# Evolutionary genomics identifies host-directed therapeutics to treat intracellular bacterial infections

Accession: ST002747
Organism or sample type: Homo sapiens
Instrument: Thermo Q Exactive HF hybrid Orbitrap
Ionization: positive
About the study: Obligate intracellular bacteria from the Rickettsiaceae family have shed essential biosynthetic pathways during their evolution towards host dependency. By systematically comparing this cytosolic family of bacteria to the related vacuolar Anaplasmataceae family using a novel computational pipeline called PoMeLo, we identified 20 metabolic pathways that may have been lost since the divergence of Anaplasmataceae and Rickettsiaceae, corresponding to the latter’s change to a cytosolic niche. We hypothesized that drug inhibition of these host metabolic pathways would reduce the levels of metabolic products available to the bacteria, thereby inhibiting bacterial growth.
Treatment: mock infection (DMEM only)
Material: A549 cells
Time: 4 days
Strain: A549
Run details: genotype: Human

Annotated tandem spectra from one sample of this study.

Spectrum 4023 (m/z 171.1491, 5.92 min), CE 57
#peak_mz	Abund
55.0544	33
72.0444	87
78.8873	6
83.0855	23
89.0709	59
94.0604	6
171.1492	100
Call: C9H19N2O+; most likely C9H18N2O as [M+H]+. No structure assigned.
Peak assignments: 171.1492 C9H19N2O+ (precursor) | 89.0709 C3H9N2O+ (C6H10 lost) | 83.0855 C6H11+ (C3H8N2O lost) | 72.0444 C3H6NO+ (C6H13N lost) | 55.0544 C4H7+ (C5H12N2O lost)
Candidates for C9H18N2O [M+H]+, with the chance of each: 3-Cyclohexyl-1,1-dimethylurea, CN(C)C(=O)NC1CCCCC1, p=0.28 | something else, p=0.72

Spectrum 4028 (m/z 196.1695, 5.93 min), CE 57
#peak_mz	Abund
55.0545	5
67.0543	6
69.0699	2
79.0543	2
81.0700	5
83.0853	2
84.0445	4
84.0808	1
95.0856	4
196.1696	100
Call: C12H22NO+; most likely C12H21NO as [M+H]+. No structure assigned.
Peak assignments: 196.1696 C12H22NO+ (precursor) | 95.0856 C7H11+ (C5H11NO lost) | 84.0808 C5H10N+ (C7H12O lost) | 84.0445 C4H6NO+ (C8H16 lost) | 83.0853 C6H11+ (C6H11NO lost) | 81.0700 C6H9+ (C6H13NO lost) | 79.0543 C6H7+ (C6H15NO lost) | 69.0699 C5H9+ (C7H13NO lost) | 67.0543 C5H7+ (C7H15NO lost) | 55.0545 C4H7+ (C8H15NO lost)
Candidates for C12H21NO [M+H]+, with the chance of each: 5-[(E)-oct-1-enyl]pyrrolidin-2-one, CCCCCCC=CC1CCC(=O)N1, p=0.16 | something else, p=0.84

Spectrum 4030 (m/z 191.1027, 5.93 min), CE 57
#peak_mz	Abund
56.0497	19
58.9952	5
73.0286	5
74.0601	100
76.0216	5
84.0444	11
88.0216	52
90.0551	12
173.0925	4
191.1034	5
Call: C7H15N2O4+; most likely C7H14N2O4 as [M+H]+. No structure assigned. Likely class: Carboxylic acids and derivatives.
Peak assignments: 191.1034 C7H15N2O4+ (precursor) | 173.0925 C7H13N2O3+ (H2O lost) | 90.0551 C3H8NO2+ (C4H7NO2 lost) | 84.0444 C4H6NO+ (C3H9NO3 lost) | 74.0601 C3H8NO+ (C4H7NO3 lost) | 73.0286 C3H5O2+ (C4H10N2O2 lost) | 56.0497 C3H6N+ (C4H9NO4 lost)
Candidates for C7H14N2O4 [M+H]+, with the chance of each: H-thr-ala-oh, CC(NC(=O)C(N)C(C)O)C(=O)O, p=0.11 | something else, p=0.89

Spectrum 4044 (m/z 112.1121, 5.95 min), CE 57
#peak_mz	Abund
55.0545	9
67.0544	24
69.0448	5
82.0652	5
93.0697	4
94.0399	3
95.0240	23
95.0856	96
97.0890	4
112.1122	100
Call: Composition C7H14N+; not identified further.
Peak assignments: 112.1122 C7H14N+ (precursor) | 95.0856 C7H11+ (NH3 lost) | 82.0652 C5H8N+ (C2H6 lost) | 67.0544 C5H7+ (C2H7N lost) | 55.0545 C4H7+ (C3H7N lost)

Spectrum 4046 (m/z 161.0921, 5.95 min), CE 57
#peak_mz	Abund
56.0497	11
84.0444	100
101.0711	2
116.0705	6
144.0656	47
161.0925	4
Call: Composition C6H13N2O3+; not identified further. Likely class: Carboxylic acids and derivatives.
Peak assignments: 161.0925 C6H13N2O3+ (precursor) | 144.0656 C6H10NO3+ (NH3 lost) | 116.0705 C5H10NO2+ (CH3NO lost) | 84.0444 C4H6NO+ (C2H7NO2 lost) | 56.0497 C3H6N+ (C3H7NO3 lost)

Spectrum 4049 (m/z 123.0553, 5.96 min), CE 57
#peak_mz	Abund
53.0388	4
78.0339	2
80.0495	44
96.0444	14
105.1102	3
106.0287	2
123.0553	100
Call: Nicotinamide, C6H6N2O, [M+H]+, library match (level 2). SMILES N=C(O)c1cccnc1 Isomers are not excluded.
Peak assignments: 123.0553 C6H7N2O+ (precursor) | 106.0287 C6H4NO+ (NH3 lost) | 96.0444 C5H6NO+ (HCN lost) | 80.0495 C5H6N+ (HNCO lost) | 78.0339 C5H4N+ (CH3NO lost) | 53.0388 C4H5+ (C2H2N2O lost)

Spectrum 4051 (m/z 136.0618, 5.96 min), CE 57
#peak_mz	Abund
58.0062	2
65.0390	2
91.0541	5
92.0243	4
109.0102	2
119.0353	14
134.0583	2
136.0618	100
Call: Composition C5H6N5+; not identified further.
Peak assignments: 119.0353 C5H3N4+ (NH3 lost) | 92.0243 C4H2N3+ (CH4N2 lost)

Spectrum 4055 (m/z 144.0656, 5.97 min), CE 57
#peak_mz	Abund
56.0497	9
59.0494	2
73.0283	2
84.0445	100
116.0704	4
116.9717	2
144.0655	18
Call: Composition C6H10NO3+; not identified further. Likely class: Carboxylic acids and derivatives.
Peak assignments: 144.0655 C6H10NO3+ (precursor) | 116.0704 C5H10NO2+ (CO lost) | 84.0445 C4H6NO+ (C2H4O2 lost) | 56.0497 C3H6N+ (C3H4O3 lost)

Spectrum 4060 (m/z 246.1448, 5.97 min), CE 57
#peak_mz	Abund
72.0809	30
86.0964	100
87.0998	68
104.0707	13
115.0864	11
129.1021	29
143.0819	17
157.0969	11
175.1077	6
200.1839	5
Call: C10H20N3O4+; most likely C10H19N3O4 as [M+H]+. No structure assigned.
Peak assignments: 175.1077 C7H15N2O3+ (C3H5NO lost) | 157.0969 C7H13N2O2+ (C3H7NO2 lost) | 143.0819 C6H11N2O2+ (C4H9NO2 lost) | 129.1021 C6H13N2O+ (C4H7NO3 lost) | 115.0864 C5H11N2O+ (C5H9NO3 lost) | 104.0707 C4H10NO2+ (C6H10N2O2 lost) | 86.0964 C5H12N+ (C5H8N2O4 lost) | 72.0809 C4H10N+ (C6H10N2O4 lost)

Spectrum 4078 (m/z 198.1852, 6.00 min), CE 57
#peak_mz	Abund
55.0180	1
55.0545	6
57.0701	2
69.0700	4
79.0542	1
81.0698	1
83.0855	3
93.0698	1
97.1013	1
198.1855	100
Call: Composition C12H24NO+; not identified further.
Peak assignments: 198.1855 C12H24NO+ (precursor) | 97.1013 C7H13+ (C5H11NO lost) | 93.0698 C7H9+ (C5H15NO lost) | 83.0855 C6H11+ (C6H13NO lost) | 81.0698 C6H9+ (C6H15NO lost) | 79.0542 C6H7+ (C6H17NO lost) | 69.0700 C5H9+ (C7H15NO lost) | 57.0701 C4H9+ (C8H15NO lost) | 55.0545 C4H7+ (C8H17NO lost) | 55.0180 C3H3O+ (C9H21N lost)
Candidates, with the chance of each: Azacyclotridecan-2-one, O=C1CCCCCCCCCCCN1 as [M+H]+, p=0.46 | 5-aminododecanoic acid, CCCCCCCC(N)CCCC(=O)O as [M+H-H2O]+, p=0.03 | something else, p=0.51

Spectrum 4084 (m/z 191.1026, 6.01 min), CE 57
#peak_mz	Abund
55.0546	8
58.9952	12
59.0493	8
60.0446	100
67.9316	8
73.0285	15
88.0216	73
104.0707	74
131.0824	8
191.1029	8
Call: Composition C7H15N2O4+; not identified further. Likely class: Carboxylic acids and derivatives.
Peak assignments: 191.1029 C7H15N2O4+ (precursor) | 131.0824 C5H11N2O2+ (C2H4O2 lost) | 104.0707 C4H10NO2+ (C3H5NO2 lost) | 73.0285 C3H5O2+ (C4H10N2O2 lost) | 60.0446 C2H6NO+ (C5H9NO3 lost) | 59.0493 C3H7O+ (C4H8N2O3 lost) | 55.0546 C4H7+ (C3H8N2O4 lost)

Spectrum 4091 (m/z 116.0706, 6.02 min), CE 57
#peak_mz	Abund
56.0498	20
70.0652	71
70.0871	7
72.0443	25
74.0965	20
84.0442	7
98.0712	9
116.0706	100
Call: Composition C5H10NO2+; not identified further.
Peak assignments: 116.0706 C5H10NO2+ (precursor) | 84.0442 C4H6NO+ (CH4O lost) | 72.0443 C3H6NO+ (C2H4O lost) | 70.0652 C4H8N+ (CH2O2 lost) | 56.0498 C3H6N+ (C2H4O2 lost)

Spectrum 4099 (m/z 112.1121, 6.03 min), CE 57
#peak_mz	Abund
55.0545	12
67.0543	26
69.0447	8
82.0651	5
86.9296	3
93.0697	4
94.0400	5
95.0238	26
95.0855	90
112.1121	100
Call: Composition C7H14N+; not identified further.
Peak assignments: 112.1121 C7H14N+ (precursor) | 95.0855 C7H11+ (NH3 lost) | 82.0651 C5H8N+ (C2H6 lost) | 67.0543 C5H7+ (C2H7N lost) | 55.0545 C4H7+ (C3H7N lost)

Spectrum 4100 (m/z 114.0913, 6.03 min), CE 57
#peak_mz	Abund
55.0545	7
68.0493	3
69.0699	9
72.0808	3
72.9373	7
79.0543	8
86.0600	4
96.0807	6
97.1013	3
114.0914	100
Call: Composition C6H12NO+; not identified further.
Peak assignments: 114.0914 C6H12NO+ (precursor) | 96.0807 C6H10N+ (H2O lost) | 86.0600 C4H8NO+ (C2H4 lost) | 79.0543 C6H7+ (H2O + NH3 lost) | 72.0808 C4H10N+ (C2H2O lost) | 69.0699 C5H9+ (CH3NO lost) | 68.0493 C4H6N+ (C2H6O lost) | 55.0545 C4H7+ (C2H5NO lost)

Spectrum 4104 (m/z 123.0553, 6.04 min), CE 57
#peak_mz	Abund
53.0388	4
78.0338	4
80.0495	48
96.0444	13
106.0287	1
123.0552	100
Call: Putatively Nicotinamide (C6H6N2O, [M+H]+): N=C(O)c1cccnc1 A positional isomer or stereoisomer could give the same spectrum.
Peak assignments: 123.0552 C6H7N2O+ (precursor) | 106.0287 C6H4NO+ (NH3 lost) | 96.0444 C5H6NO+ (HCN lost) | 80.0495 C5H6N+ (HNCO lost) | 78.0338 C5H4N+ (CH3NO lost) | 53.0388 C4H5+ (C2H2N2O lost)

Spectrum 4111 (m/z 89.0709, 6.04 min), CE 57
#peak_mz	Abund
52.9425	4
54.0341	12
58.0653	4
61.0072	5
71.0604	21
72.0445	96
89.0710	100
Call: Composition C3H9N2O+; not identified further.
Peak assignments: 89.0710 C3H9N2O+ (precursor) | 72.0445 C3H6NO+ (NH3 lost) | 71.0604 C3H7N2+ (H2O lost) | 54.0341 C3H4N+ (H2O + NH3 lost)

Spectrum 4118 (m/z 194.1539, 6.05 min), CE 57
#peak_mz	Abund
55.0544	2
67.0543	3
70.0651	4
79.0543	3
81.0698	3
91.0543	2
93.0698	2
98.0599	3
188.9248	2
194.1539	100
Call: C12H20NO+; most likely C12H19NO as [M+H]+. No structure assigned.
Peak assignments: 194.1539 C12H20NO+ (precursor) | 98.0599 C5H8NO+ (C7H12 lost) | 93.0698 C7H9+ (C5H11NO lost) | 91.0543 C7H7+ (C5H13NO lost) | 81.0698 C6H9+ (C6H11NO lost) | 79.0543 C6H7+ (C6H13NO lost) | 70.0651 C4H8N+ (C8H12O lost) | 67.0543 C5H7+ (C7H13NO lost) | 55.0544 C4H7+ (C8H13NO lost)
Candidates for C12H19NO [M+H]+, with the chance of each: 1-azatricyclo[7.3.1.05,13]tridecan-2-one, O=C1CCC2CCCC3CCCN1C32, p=0.15 | 4-methyl-9-azatricyclo[7.3.0.03,5]dodecan-8-one, CC1C2CCC(=O)N3CCCC3CC12, p=0.06 | C=CCC1CCCC(=O)N2CCCC12, p=0.05 | something else, p=0.74

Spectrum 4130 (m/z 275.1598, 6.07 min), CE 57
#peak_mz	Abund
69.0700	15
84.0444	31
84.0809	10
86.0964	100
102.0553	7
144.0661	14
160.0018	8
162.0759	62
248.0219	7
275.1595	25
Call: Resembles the [M+H]+ spectrum of Leu-Glu (CC(C)CC(N)C(=O)NC(CCC(=O)O)C(=O)O, m/z 261.1445); the precursor differs by +CH2. (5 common, 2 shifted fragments) Formula C12H22N2O5, [M+H]+. Treat the relationship as a lead only.
Peak assignments: 275.1595 C12H23N2O5+ (precursor) | 162.0759 C6H12NO4+ (C6H11NO lost) | 144.0661 C6H10NO3+ (C6H13NO2 lost) | 102.0553 C4H8NO2+ (C8H15NO3 lost) | 86.0964 C5H12N+ (C7H11NO5 lost) | 84.0809 C5H10N+ (C7H13NO5 lost) | 84.0444 C4H6NO+ (C8H17NO4 lost) | 69.0700 C5H9+

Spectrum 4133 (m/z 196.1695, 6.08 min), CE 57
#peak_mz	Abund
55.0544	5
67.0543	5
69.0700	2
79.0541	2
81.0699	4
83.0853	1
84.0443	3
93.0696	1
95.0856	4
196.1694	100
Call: Composition C12H22NO+; not identified further.
Peak assignments: 196.1694 C12H22NO+ (precursor) | 95.0856 C7H11+ (C5H11NO lost) | 93.0696 C7H9+ (C5H13NO lost) | 84.0443 C4H6NO+ (C8H16 lost) | 83.0853 C6H11+ (C6H11NO lost) | 81.0699 C6H9+ (C6H13NO lost) | 79.0541 C6H7+ (C6H15NO lost) | 69.0700 C5H9+ (C7H13NO lost) | 67.0543 C5H7+ (C7H15NO lost) | 55.0544 C4H7+ (C8H15NO lost)

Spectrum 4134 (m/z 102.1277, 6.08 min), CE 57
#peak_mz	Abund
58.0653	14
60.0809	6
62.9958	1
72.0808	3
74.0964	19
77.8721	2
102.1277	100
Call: Composition C6H16N+; not identified further. Likely class: Organonitrogen compounds.
Peak assignments: 102.1277 C6H16N+ (precursor) | 74.0964 C4H12N+ (C2H4 lost) | 72.0808 C4H10N+ (C2H6 lost) | 60.0809 C3H10N+ (C3H6 lost) | 58.0653 C3H8N+ (C3H8 lost)

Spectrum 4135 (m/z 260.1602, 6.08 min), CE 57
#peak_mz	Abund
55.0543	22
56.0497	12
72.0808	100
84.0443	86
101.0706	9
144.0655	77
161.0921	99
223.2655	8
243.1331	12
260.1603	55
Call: C11H22N3O4+; most likely C11H21N3O4 as [M+H]+. No structure assigned.
Peak assignments: 260.1603 C11H22N3O4+ (precursor) | 243.1331 C11H19N2O4+ (NH3 lost) | 161.0921 C6H13N2O3+ (C5H9NO lost) | 144.0655 C6H10NO3+ (C5H12N2O lost) | 101.0706 C4H9N2O+ (C7H13NO3 lost) | 84.0443 C4H6NO+ (C7H16N2O3 lost) | 72.0808 C4H10N+ (C7H12N2O4 lost) | 56.0497 C3H6N+ | 55.0543 C4H7+
Candidates for C11H21N3O4 [M+H]+, with the chance of each: COC(=O)C(CCC(N)=O)NC(=O)C(N)C(C)C (in silico), p=0.14 | something else, p=0.86

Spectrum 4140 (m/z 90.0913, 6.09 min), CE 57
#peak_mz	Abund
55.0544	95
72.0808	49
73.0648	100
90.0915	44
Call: Composition C4H12NO+; not identified further.
Peak assignments: 90.0915 C4H12NO+ (precursor) | 73.0648 C4H9O+ (NH3 lost) | 72.0808 C4H10N+ (H2O lost) | 55.0544 C4H7+ (H2O + NH3 lost)
Candidates for C4H11NO [M+H]+, with the chance of each: 4-Amino-1-butanol, NCCCCO, p=0.12 | something else, p=0.88

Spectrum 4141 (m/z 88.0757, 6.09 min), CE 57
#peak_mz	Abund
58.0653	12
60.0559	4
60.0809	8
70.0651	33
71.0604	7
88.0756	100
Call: Composition C4H10NO+; not identified further.
Peak assignments: 88.0756 C4H10NO+ (precursor) | 70.0651 C4H8N+ (H2O lost) | 60.0809 C3H10N+ (CO lost) | 58.0653 C3H8N+ (CH2O lost)

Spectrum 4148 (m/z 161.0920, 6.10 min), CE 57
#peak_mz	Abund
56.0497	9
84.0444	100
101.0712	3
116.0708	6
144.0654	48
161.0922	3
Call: Composition C6H13N2O3+; not identified further. Likely class: Carboxylic acids and derivatives.
Peak assignments: 161.0922 C6H13N2O3+ (precursor) | 144.0654 C6H10NO3+ (NH3 lost) | 116.0708 C5H10NO2+ (CH3NO lost) | 84.0444 C4H6NO+ (C2H7NO2 lost) | 56.0497 C3H6N+ (C3H7NO3 lost)

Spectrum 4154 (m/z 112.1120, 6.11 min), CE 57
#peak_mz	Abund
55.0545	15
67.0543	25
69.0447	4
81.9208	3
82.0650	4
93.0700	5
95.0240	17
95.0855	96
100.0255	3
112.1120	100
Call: Composition C7H14N+; not identified further.
Peak assignments: 112.1120 C7H14N+ (precursor) | 95.0855 C7H11+ (NH3 lost) | 67.0543 C5H7+ (C2H7N lost) | 55.0545 C4H7+ (C3H7N lost)

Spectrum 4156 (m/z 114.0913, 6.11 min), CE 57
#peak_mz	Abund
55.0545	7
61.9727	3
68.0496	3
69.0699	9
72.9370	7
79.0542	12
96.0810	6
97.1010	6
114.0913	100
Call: Composition C6H12NO+; not identified further. May be an in-source fragment.
Peak assignments: 114.0913 C6H12NO+ (precursor) | 96.0810 C6H10N+ (H2O lost) | 79.0542 C6H7+ (H2O + NH3 lost) | 69.0699 C5H9+ (CH3NO lost) | 68.0496 C4H6N+ (C2H6O lost) | 55.0545 C4H7+ (C2H5NO lost)

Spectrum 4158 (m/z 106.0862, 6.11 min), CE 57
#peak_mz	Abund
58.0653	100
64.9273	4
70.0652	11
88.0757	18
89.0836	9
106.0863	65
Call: C4H12NO2+; most likely C4H11NO2 as [M+H]+. No structure assigned.
Peak assignments: 106.0863 C4H12NO2+ (precursor) | 88.0757 C4H10NO+ (H2O lost) | 70.0652 C4H8N+ (2 H2O lost) | 58.0653 C3H8N+ (CH4O2 lost)
Candidates for C4H11NO2 [M+H]+, with the chance of each: Diethanolamine, OCCNCCO, p=0.39 | something else, p=0.61

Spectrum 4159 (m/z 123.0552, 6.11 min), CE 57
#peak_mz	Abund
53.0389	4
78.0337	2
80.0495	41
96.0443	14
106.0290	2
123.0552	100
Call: Nicotinamide, C6H6N2O, [M+H]+, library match (level 2). SMILES N=C(O)c1cccnc1 Regioisomers cannot be ruled out by MS2.
Peak assignments: 123.0552 C6H7N2O+ (precursor) | 106.0290 C6H4NO+ (NH3 lost) | 96.0443 C5H6NO+ (HCN lost) | 80.0495 C5H6N+ (HNCO lost) | 78.0337 C5H4N+ (CH3NO lost) | 53.0389 C4H5+ (C2H2N2O lost)

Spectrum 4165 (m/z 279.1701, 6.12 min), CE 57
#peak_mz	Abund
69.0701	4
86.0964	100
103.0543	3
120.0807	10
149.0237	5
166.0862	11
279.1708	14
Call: [M+H]+, C15H22N2O3, CC(C)CC(N)C(=O)NC(Cc1ccccc1)C(=O)O, H-Leu-Phe-OH [level 2] Regioisomers cannot be ruled out by MS2. Belongs to Organic acids and derivatives > Carboxylic acids and derivatives.
Peak assignments: 279.1708 C15H23N2O3+ (precursor) | 166.0862 C9H12NO2+ (C6H11NO lost) | 149.0237 C8H5O3+ (C7H18N2 lost) | 120.0807 C8H10N+ (C7H13NO3 lost) | 86.0964 C5H12N+ (C10H11NO3 lost)

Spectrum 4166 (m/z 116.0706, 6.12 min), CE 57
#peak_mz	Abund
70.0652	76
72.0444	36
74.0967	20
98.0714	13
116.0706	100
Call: Composition C5H10NO2+; not identified further. May be an in-source fragment.
Peak assignments: 116.0706 C5H10NO2+ (precursor) | 72.0444 C3H6NO+ (C2H4O lost) | 70.0652 C4H8N+ (CH2O2 lost)

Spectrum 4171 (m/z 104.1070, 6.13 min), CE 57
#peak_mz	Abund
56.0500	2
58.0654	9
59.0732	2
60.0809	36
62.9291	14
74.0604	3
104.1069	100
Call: Composition C5H14NO+; not identified further. Likely class: Organonitrogen compounds. May be an in-source fragment.
Peak assignments: 104.1069 C5H14NO+ (precursor) | 74.0604 C3H8NO+ (C2H6 lost) | 60.0809 C3H10N+ (C2H4O lost) | 58.0654 C3H8N+ (C2H6O lost) | 56.0500 C3H6N+ (C2H8O lost)

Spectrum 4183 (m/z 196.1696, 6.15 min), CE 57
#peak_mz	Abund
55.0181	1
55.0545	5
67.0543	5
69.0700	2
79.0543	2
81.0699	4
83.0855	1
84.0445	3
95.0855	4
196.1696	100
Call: Composition C12H22NO+; not identified further.
Peak assignments: 196.1696 C12H22NO+ (precursor) | 95.0855 C7H11+ (C5H11NO lost) | 84.0445 C4H6NO+ (C8H16 lost) | 83.0855 C6H11+ (C6H11NO lost) | 81.0699 C6H9+ (C6H13NO lost) | 79.0543 C6H7+ (C6H15NO lost) | 69.0700 C5H9+ (C7H13NO lost) | 67.0543 C5H7+ (C7H15NO lost) | 55.0545 C4H7+ (C8H15NO lost) | 55.0181 C3H3O+ (C9H19N lost)

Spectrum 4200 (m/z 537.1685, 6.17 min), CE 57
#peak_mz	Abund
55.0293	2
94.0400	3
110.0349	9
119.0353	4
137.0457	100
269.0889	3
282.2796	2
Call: Composition C20H25N8O10+; not identified further. Likely class: Purine nucleosides.
Peak assignments: 137.0457 C5H5N4O+ | 110.0349 C4H4N3O+
Candidates for C10H12N4O5 [2M+H]+, with the chance of each: Inosine, O=c1nc[nH]c2c1ncn2C1OC(CO)C(O)C1O, p=0.30 | something else, p=0.70

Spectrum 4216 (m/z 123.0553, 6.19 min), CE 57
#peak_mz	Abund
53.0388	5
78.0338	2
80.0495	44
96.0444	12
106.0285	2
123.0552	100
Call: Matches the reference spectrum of Nicotinamide. Formula C6H6N2O, ion [M+H]+, structure c1ccc(C(=N)O)cn1. Isomers are not excluded. Class: Organoheterocyclic compounds > Pyridines and derivatives.
Peak assignments: 123.0552 C6H7N2O+ (precursor) | 106.0285 C6H4NO+ (NH3 lost) | 96.0444 C5H6NO+ (HCN lost) | 80.0495 C5H6N+ (HNCO lost) | 78.0338 C5H4N+ (CH3NO lost) | 53.0388 C4H5+ (C2H2N2O lost)

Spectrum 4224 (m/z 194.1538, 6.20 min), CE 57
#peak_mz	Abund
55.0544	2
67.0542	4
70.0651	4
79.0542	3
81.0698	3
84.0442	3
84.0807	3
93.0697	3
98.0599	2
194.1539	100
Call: C12H20NO+; most likely C12H19NO as [M+H]+. No structure assigned.
Peak assignments: 194.1539 C12H20NO+ (precursor) | 98.0599 C5H8NO+ (C7H12 lost) | 93.0697 C7H9+ (C5H11NO lost) | 84.0807 C5H10N+ (C7H10O lost) | 84.0442 C4H6NO+ (C8H14 lost) | 81.0698 C6H9+ (C6H11NO lost) | 79.0542 C6H7+ (C6H13NO lost) | 70.0651 C4H8N+ (C8H12O lost) | 67.0542 C5H7+ (C7H13NO lost) | 55.0544 C4H7+ (C8H13NO lost)
Candidates for C12H19NO [M+H]+, with the chance of each: 1-azatricyclo[7.3.1.05,13]tridecan-2-one, O=C1CCC2CCCC3CCCN1C32, p=0.15 | 4-methyl-9-azatricyclo[7.3.0.03,5]dodecan-8-one, CC1C2CCC(=O)N3CCCC3CC12, p=0.06 | C=CCC1CCCC(=O)N2CCCC12, p=0.05 | something else, p=0.74

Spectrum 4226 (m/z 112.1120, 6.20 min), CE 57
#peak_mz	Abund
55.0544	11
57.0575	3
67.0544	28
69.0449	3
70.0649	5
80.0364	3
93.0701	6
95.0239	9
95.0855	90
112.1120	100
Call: Composition C7H14N+; not identified further.
Peak assignments: 112.1120 C7H14N+ (precursor) | 95.0855 C7H11+ (NH3 lost) | 70.0649 C4H8N+ (C3H6 lost) | 67.0544 C5H7+ (C2H7N lost) | 55.0544 C4H7+ (C3H7N lost)

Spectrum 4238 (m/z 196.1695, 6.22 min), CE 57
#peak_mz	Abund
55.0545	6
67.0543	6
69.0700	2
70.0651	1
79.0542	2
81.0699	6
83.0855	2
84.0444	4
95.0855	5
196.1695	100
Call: C12H22NO+; most likely C12H21NO as [M+H]+. No structure assigned.
Peak assignments: 196.1695 C12H22NO+ (precursor) | 95.0855 C7H11+ (C5H11NO lost) | 84.0444 C4H6NO+ (C8H16 lost) | 83.0855 C6H11+ (C6H11NO lost) | 81.0699 C6H9+ (C6H13NO lost) | 79.0542 C6H7+ (C6H15NO lost) | 70.0651 C4H8N+ (C8H14O lost) | 69.0700 C5H9+ (C7H13NO lost) | 67.0543 C5H7+ (C7H15NO lost) | 55.0545 C4H7+ (C8H15NO lost)
Candidates for C12H21NO [M+H]+, with the chance of each: 5-[(E)-oct-1-enyl]pyrrolidin-2-one, CCCCCCC=CC1CCC(=O)N1, p=0.16 | something else, p=0.84

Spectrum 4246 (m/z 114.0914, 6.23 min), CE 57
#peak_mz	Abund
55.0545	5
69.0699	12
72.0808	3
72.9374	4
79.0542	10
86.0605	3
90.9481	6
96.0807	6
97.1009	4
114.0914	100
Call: Composition C6H12NO+; not identified further. May be an in-source fragment.
Peak assignments: 114.0914 C6H12NO+ (precursor) | 96.0807 C6H10N+ (H2O lost) | 86.0605 C4H8NO+ (C2H4 lost) | 79.0542 C6H7+ (H2O + NH3 lost) | 72.0808 C4H10N+ (C2H2O lost) | 69.0699 C5H9+ (CH3NO lost) | 55.0545 C4H7+ (C2H5NO lost)
